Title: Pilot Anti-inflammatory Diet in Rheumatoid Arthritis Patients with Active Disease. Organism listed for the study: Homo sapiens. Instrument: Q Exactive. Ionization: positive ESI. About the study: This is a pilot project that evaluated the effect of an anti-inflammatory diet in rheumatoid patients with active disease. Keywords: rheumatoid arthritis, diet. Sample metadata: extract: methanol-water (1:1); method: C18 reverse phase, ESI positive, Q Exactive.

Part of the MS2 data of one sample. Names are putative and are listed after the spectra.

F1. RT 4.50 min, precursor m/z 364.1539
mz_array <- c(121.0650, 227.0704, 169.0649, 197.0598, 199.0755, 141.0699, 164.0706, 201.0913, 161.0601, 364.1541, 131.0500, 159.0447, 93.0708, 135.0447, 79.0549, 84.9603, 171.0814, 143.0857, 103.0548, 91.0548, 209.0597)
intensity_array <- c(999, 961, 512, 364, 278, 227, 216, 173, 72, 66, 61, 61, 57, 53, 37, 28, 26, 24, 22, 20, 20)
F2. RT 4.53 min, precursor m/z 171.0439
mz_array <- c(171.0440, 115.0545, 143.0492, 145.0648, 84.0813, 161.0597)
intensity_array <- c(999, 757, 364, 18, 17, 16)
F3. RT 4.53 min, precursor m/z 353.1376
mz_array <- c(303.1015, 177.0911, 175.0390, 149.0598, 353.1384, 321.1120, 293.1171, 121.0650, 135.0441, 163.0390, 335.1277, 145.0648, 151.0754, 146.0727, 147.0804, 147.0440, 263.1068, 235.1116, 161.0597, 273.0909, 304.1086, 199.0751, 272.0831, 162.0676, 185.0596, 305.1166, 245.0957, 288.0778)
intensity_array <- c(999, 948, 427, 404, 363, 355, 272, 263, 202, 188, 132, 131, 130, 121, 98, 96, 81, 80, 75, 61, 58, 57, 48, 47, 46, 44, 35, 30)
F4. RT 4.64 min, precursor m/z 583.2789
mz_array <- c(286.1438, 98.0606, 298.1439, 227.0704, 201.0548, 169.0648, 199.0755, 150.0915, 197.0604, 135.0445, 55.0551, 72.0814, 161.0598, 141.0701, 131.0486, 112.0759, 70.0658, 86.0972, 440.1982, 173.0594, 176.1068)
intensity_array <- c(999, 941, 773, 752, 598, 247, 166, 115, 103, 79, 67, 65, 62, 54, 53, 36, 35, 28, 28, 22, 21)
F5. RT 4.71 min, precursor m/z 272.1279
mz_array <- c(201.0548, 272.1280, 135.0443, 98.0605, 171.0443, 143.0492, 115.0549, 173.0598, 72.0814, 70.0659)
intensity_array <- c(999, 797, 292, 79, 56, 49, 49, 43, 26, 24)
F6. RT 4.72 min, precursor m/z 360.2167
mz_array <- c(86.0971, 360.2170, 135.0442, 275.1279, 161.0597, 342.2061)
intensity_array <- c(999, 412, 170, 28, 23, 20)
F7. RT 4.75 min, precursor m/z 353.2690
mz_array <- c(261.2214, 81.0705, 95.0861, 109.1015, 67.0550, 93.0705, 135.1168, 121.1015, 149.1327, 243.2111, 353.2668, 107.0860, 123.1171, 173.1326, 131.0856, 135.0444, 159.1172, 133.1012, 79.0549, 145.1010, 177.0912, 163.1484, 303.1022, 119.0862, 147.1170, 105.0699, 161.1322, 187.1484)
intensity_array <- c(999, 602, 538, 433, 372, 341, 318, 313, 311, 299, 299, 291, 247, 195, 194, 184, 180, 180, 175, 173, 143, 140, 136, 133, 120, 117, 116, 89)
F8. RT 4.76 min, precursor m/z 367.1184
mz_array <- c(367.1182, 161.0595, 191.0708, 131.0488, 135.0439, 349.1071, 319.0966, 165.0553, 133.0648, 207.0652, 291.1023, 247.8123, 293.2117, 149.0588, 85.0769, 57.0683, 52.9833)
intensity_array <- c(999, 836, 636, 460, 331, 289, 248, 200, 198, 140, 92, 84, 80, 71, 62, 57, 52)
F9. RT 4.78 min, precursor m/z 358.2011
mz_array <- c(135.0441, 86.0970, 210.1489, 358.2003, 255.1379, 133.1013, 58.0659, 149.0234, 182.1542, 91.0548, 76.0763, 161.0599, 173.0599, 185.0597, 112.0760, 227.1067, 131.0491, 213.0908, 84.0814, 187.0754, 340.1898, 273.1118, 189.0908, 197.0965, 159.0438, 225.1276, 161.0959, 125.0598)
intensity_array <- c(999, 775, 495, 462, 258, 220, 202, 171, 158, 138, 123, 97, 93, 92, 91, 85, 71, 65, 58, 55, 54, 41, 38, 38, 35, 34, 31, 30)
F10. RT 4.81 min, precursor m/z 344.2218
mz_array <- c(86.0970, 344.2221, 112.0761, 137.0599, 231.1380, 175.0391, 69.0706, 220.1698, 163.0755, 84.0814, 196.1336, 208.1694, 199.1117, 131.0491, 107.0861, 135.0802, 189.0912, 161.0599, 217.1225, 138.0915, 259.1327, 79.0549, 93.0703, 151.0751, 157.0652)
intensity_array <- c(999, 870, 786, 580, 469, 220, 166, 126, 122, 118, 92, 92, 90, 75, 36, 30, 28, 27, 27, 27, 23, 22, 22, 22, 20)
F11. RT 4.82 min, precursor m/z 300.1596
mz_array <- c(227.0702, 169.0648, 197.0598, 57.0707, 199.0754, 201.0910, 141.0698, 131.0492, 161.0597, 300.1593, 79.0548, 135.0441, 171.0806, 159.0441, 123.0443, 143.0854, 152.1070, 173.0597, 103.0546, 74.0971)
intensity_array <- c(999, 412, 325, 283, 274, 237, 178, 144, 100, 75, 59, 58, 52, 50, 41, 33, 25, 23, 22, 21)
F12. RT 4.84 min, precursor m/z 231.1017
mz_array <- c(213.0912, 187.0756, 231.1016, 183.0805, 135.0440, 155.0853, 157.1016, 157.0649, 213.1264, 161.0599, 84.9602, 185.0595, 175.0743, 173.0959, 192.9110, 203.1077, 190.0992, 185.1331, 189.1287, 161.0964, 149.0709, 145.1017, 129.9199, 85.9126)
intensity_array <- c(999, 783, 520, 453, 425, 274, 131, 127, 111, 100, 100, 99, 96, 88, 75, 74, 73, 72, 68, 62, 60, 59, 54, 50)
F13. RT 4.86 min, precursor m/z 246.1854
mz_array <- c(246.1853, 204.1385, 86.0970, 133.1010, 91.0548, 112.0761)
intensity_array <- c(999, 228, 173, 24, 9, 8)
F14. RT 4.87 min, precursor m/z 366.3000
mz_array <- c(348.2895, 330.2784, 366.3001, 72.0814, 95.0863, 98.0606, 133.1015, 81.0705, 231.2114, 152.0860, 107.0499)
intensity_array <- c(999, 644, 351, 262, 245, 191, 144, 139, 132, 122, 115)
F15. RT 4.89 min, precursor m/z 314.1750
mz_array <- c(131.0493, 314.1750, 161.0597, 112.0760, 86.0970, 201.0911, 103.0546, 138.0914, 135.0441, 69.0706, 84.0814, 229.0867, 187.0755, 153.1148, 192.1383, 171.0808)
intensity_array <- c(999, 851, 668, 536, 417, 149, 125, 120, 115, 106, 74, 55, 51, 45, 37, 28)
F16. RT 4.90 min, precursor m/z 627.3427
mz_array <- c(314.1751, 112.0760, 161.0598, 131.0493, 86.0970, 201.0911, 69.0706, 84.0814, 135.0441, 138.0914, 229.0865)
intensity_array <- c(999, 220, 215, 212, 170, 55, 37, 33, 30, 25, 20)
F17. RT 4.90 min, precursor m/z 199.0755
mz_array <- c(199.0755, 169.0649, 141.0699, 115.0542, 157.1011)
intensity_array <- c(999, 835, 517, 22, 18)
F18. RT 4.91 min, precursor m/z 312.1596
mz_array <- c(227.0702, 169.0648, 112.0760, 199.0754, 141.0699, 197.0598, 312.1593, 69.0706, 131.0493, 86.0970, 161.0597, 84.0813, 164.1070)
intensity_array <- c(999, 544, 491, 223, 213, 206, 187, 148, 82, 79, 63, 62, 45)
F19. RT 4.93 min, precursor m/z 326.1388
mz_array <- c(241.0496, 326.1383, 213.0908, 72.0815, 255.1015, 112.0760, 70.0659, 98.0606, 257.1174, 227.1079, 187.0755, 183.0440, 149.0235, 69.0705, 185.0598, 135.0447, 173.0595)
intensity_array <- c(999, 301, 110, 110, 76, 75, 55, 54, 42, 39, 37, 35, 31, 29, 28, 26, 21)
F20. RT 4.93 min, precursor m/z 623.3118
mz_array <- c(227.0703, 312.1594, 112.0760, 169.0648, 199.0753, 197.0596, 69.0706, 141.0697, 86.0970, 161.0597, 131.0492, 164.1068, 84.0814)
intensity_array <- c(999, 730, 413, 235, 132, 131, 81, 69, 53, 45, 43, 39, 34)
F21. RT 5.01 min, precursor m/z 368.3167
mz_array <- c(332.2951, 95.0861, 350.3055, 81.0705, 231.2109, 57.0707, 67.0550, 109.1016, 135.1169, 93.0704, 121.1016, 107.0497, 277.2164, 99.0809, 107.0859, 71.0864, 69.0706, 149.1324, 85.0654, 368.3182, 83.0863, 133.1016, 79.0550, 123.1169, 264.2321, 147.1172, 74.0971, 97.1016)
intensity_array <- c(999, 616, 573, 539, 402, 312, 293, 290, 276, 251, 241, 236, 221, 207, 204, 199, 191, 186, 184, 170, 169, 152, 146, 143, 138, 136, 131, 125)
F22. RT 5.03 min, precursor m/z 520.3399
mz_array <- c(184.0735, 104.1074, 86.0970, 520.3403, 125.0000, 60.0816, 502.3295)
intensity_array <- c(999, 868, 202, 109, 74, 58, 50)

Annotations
F1 (364.1539): Composition C22H22NO4+; not identified further.
Fragment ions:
  364.1541: C22H22NO4+ (precursor)
  227.0704: C14H11O3+
  201.0913: C13H13O2+
  199.0755: C13H11O2+
  197.0598: C13H9O2+
  169.0649: C12H9O+
  164.0706: C9H10NO2+
  161.0601: C10H9O2+
  159.0447: C10H7O2+
  141.0699: C11H9+
  135.0447: C8H7O2+
  131.0500: C9H7O+
  121.0650: C8H9O+
  93.0708: C7H9+
F2 (171.0439): Composition C11H7O2+; not identified further.
Fragment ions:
  171.0440: C11H7O2+ (precursor)
  143.0492: C10H7O+ (CO lost)
  115.0545: C9H7+ (C2O2 lost)
Chance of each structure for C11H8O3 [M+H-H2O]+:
  Not named, CC1=C(O)C(=O)c2ccccc2C1=O 0.06
  Plumbagin, CC1=CC(=O)c2c(O)cccc2C1=O 0.04
  other 0.90
F3 (353.1376): Level 3: related to the [M+H-H2O]+ ion of arctigenin, COc1cc(CC2C(=O)OCC2Cc2ccc(OC)c(OC)c2)ccc1O, with -H2 (-2.0157 Da). That gives C21H21O5+.
Fragment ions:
  353.1384: C21H21O5+ (precursor)
  335.1277: C21H19O4+ (H2O lost)
  321.1120: C20H17O4+ (CH4O lost)
  303.1015: C20H15O3+ (CH6O2 lost)
  293.1171: C19H17O3+ (C2H4O2 lost)
  273.0909: C19H13O2+ (C2H8O3 lost)
  263.1068: C18H15O2+ (C3H6O3 lost)
  245.0957: C18H13O+
  235.1116: C17H15O+
  199.0751: C13H11O2+
  185.0596: C12H9O2+
  177.0911: C11H13O2+
  175.0390: C10H7O3+
  163.0390: C9H7O3+
  161.0597: C10H9O2+
  151.0754: C9H11O2+
  149.0598: C9H9O2+
  147.0804: C10H11O+
  147.0440: C9H7O2+
  146.0727: C10H10O+•
  145.0648: C10H9O+
  135.0441: C8H7O2+
  121.0650: C8H9O+
F4 (583.2789): Composition C35H39N2O6+; not identified further. (p = 0.94).
Fragment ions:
  298.1439: C18H20NO3+
  286.1438: C17H20NO3+
  227.0704: C14H11O3+
  201.0548: C12H9O3+
  199.0755: C13H11O2+
  197.0604: C13H9O2+
  169.0648: C12H9O+
  161.0598: C10H9O2+
  150.0915: C9H12NO+
  141.0701: C11H9+
  135.0445: C8H7O2+
  131.0486: C9H7O+
  98.0606: C5H8NO+
  72.0814: C4H10N+
  55.0551: C4H7+
F5 (272.1279): Composition C16H18NO3+; not identified further. Likely class: Benzodioxoles.
Fragment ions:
  272.1280: C16H18NO3+ (precursor)
  201.0548: C12H9O3+ (C4H9N lost)
  173.0598: C11H9O2+ (C5H9NO lost)
  171.0443: C11H7O2+
  143.0492: C10H7O+
  135.0443: C8H7O2+
  115.0549: C9H7+
  98.0605: C5H8NO+
F6 (360.2167): Composition C21H30NO4+; not identified further. Likely class: Benzodioxoles.
Fragment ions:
  360.2170: C21H30NO4+ (precursor)
  135.0442: C8H7O2+
  86.0971: C5H12N+
F7 (353.2690): Lipid MG 18:3 (C21H36O4, [M+H]+); chains and positions are not fixed. (p = 0.93).
Fragment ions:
  353.2668: C21H37O4+ (precursor)
  261.2214: C18H29O+ (C3H8O3 lost)
  243.2111: C18H27+
  187.1484: C14H19+
  177.0912: C11H13O2+
  173.1326: C13H17+
  163.1484: C12H19+
  161.1322: C12H17+
  159.1172: C12H15+
  149.1327: C11H17+
  147.1170: C11H15+
  145.1010: C11H13+
  135.1168: C10H15+
  135.0444: C8H7O2+
  133.1012: C10H13+
  131.0856: C10H11+
  123.1171: C9H15+
  121.1015: C9H13+
  119.0862: C9H11+
  109.1015: C8H13+
  107.0860: C8H11+
  105.0699: C8H9+
  95.0861: C7H11+
  93.0705: C7H9+
  81.0705: C6H9+
  79.0549: C6H7+
  67.0550: C5H7+
F8 (367.1184): Composition C21H19O6+; not identified further. (p = 1.00).
Fragment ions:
  367.1182: C21H19O6+ (precursor)
  349.1071: C21H17O5+ (H2O lost)
  319.0966: C20H15O4+ (CH4O2 lost)
  291.1023: C19H15O3+ (C2H4O3 lost)
  207.0652: C11H11O4+
  191.0708: C11H11O3+
  165.0553: C9H9O3+
  161.0595: C10H9O2+
  135.0439: C8H7O2+
  133.0648: C9H9O+
  131.0488: C9H7O+
F9 (358.2011): Composition C21H28NO4+; not identified further. Likely class: Benzodioxoles.
Fragment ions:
  358.2003: C21H28NO4+ (precursor)
  273.1118: C16H17O4+ (C5H11N lost)
  255.1379: C17H19O2+
  227.1067: C15H15O2+
  213.0908: C14H13O2+
  210.1489: C12H20NO2+
  187.0754: C12H11O2+
  185.0597: C12H9O2+
  182.1542: C11H20NO+
  173.0599: C11H9O2+
  161.0599: C10H9O2+
  149.0234: C8H5O3+
  135.0441: C8H7O2+
  133.1013: C10H13+
  131.0491: C9H7O+
  112.0760: C6H10NO+
  91.0548: C7H7+
  86.0970: C5H12N+
  84.0814: C5H10N+
  76.0763: C3H10NO+
  58.0659: C3H8N+
F10 (344.2218): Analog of Pipernonaline (O=C(C=CCCCCC=Cc1ccc2c(c1)OCO2)N1CCCCC1); mass difference +2.0157, +H2. Ion C21H30NO3+, neutral C21H29NO3. Likely change: two more hydrogens (a reduced form). The scaffold is a hypothesis.
Fragment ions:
  344.2221: C21H30NO3+ (precursor)
  259.1327: C16H19O3+ (C5H11N lost)
  231.1380: C15H19O2+
  220.1698: C14H22NO+
  217.1225: C14H17O2+
  199.1117: C14H15O+
  189.0912: C12H13O2+
  163.0755: C10H11O2+
  161.0599: C10H9O2+
  157.0652: C11H9O+
  151.0751: C9H11O2+
  138.0915: C8H12NO+
  137.0599: C8H9O2+
  135.0802: C9H11O+
  131.0491: C9H7O+
  112.0761: C6H10NO+
  107.0861: C8H11+
  93.0703: C7H9+
  86.0970: C5H12N+
  84.0814: C5H10N+
  79.0549: C6H7+
  69.0706: C5H9+
F11 (300.1596): Composition C18H22NO3+; not identified further.
Fragment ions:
  300.1593: C18H22NO3+ (precursor)
  227.0702: C14H11O3+ (C4H11N lost)
  201.0910: C13H13O2+ (C5H9NO lost)
  199.0754: C13H11O2+
  197.0598: C13H9O2+
  171.0806: C12H11O+
  169.0648: C12H9O+
  161.0597: C10H9O2+
  159.0441: C10H7O2+
  141.0698: C11H9+
  135.0441: C8H7O2+
  131.0492: C9H7O+
  123.0443: C7H7O2+
  79.0548: C6H7+
  57.0707: C4H9+
F12 (231.1017): Composition C14H15O3+; not identified further.
Fragment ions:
  231.1016: C14H15O3+ (precursor)
  213.0912: C14H13O2+ (H2O lost)
  203.1077: C13H15O2+ (CO lost)
  187.0756: C12H11O2+ (C2H4O lost)
  185.0595: C12H9O2+ (C2H6O lost)
  183.0805: C13H11O+ (CH4O2 lost)
  173.0959: C12H13O+ (C2H2O2 lost)
  161.0964: C11H13O+ (C3H2O2 lost)
  161.0599: C10H9O2+ (C4H6O lost)
  157.1016: C12H13+ (C2H2O3 lost)
  157.0649: C11H9O+ (C3H6O2 lost)
  155.0853: C12H11+ (C2H4O3 lost)
  145.1017: C11H13+ (C3H2O3 lost)
  135.0440: C8H7O2+ (C6H8O lost)
F13 (246.1854): Composition C16H24NO+; not identified further.
Fragment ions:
  246.1853: C16H24NO+ (precursor)
  204.1385: C13H18NO+ (C3H6 lost)
  133.1010: C10H13+
  91.0548: C7H7+
  86.0970: C5H12N+
F14 (366.3000): Composition C22H40NO3+; not identified further. (p = 0.99).
Fragment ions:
  366.3001: C22H40NO3+ (precursor)
  348.2895: C22H38NO2+ (H2O lost)
  231.2114: C17H27+
  133.1015: C10H13+
  107.0499: C7H7O+
  98.0606: C5H8NO+
  95.0863: C7H11+
  81.0705: C6H9+
  72.0814: C4H10N+
F15 (314.1750): Composition C19H24NO3+; not identified further. Likely class: Benzodioxoles. (p = 1.00).
Fragment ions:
  314.1750: C19H24NO3+ (precursor)
  229.0867: C14H13O3+ (C5H11N lost)
  201.0911: C13H13O2+
  187.0755: C12H11O2+
  161.0597: C10H9O2+
  138.0914: C8H12NO+
  135.0441: C8H7O2+
  131.0493: C9H7O+
  112.0760: C6H10NO+
  103.0546: C8H7+
  86.0970: C5H12N+
  84.0814: C5H10N+
  69.0706: C5H9+
F16 (627.3427): Composition C38H47N2O6+; not identified further. Likely class: Benzodioxoles.
Fragment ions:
  314.1751: C19H24NO3+
  201.0911: C13H13O2+
  161.0598: C10H9O2+
  131.0493: C9H7O+
  112.0760: C6H10NO+
  86.0970: C5H12N+
F17 (199.0755): Composition C13H11O2+; not identified further. Likely class: Benzodioxoles.
Fragment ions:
  199.0755: C13H11O2+ (precursor)
  169.0649: C12H9O+ (CH2O lost)
  141.0699: C11H9+ (C2H2O2 lost)
F18 (312.1596): Composition C19H22NO3+; not identified further. Likely class: Benzodioxoles.
Fragment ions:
  312.1593: C19H22NO3+ (precursor)
  227.0702: C14H11O3+ (C5H11N lost)
  199.0754: C13H11O2+
  197.0598: C13H9O2+
  169.0648: C12H9O+
  164.1070: C10H14NO+
  161.0597: C10H9O2+
  141.0699: C11H9+
  131.0493: C9H7O+
  112.0760: C6H10NO+
  86.0970: C5H12N+
  84.0813: C5H10N+
  69.0706: C5H9+
F19 (326.1388): C19H20NO4+; most likely C19H19NO4 as [M+H]+. No structure assigned.
Fragment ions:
  326.1383: C19H20NO4+ (precursor)
  257.1174: C16H17O3+ (C3H3NO lost)
  255.1015: C16H15O3+ (C3H5NO lost)
  241.0496: C14H9O4+ (C5H11N lost)
  213.0908: C14H13O2+
  112.0760: C6H10NO+
  98.0606: C5H8NO+
  72.0815: C4H10N+
  70.0659: C4H8N+
Chance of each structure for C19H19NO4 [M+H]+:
  O=C(C=Cc1ccc(-c2ccc3c(c2)OCO3)o1)N1CCCCC1 (in silico) 0.19
  O=C(c1cc(O)cc(-c2ccc3c(c2)OCO3)c1)N1CCCCC1 0.03
  other 0.78
F20 (623.3118): Composition C38H43N2O6+; not identified further. Likely class: Benzodioxoles.
Fragment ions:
  312.1594: C19H22NO3+
  227.0703: C14H11O3+
  199.0753: C13H11O2+
  197.0596: C13H9O2+
  169.0648: C12H9O+
  161.0597: C10H9O2+
  141.0697: C11H9+
  131.0492: C9H7O+
  112.0760: C6H10NO+
  86.0970: C5H12N+
  69.0706: C5H9+
F21 (368.3167): Composition C22H42NO3+; not identified further. (p = 0.97).
Fragment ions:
  368.3182: C22H42NO3+ (precursor)
  350.3055: C22H40NO2+ (H2O lost)
  332.2951: C22H38NO+ (2 H2O lost)
  264.2321: C17H30NO+
  149.1324: C11H17+
  147.1172: C11H15+
  135.1169: C10H15+
  133.1016: C10H13+
  123.1169: C9H15+
  121.1016: C9H13+
  109.1016: C8H13+
  107.0859: C8H11+
  107.0497: C7H7O+
  99.0809: C6H11O+
  97.1016: C7H13+
  95.0861: C7H11+
  93.0704: C7H9+
  85.0654: C5H9O+
  83.0863: C6H11+
  81.0705: C6H9+
  79.0550: C6H7+
  74.0971: C4H12N+
  71.0864: C5H11+
  69.0706: C5H9+
  67.0550: C5H7+
  57.0707: C4H9+
F22 (520.3399): Level 3: LPC 18:2 | C26H50NO7P | [M+H]+. The chain is known only by its carbons and double bonds.
Fragment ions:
  520.3403: C26H51NO7P+ (precursor)
  502.3295: C26H49NO6P+ (H2O lost)
  184.0735: C5H15NO4P+
  125.0000: C2H6O4P+
  104.1074: C5H14NO+
  86.0970: C5H12N+
  60.0816: C3H10N+
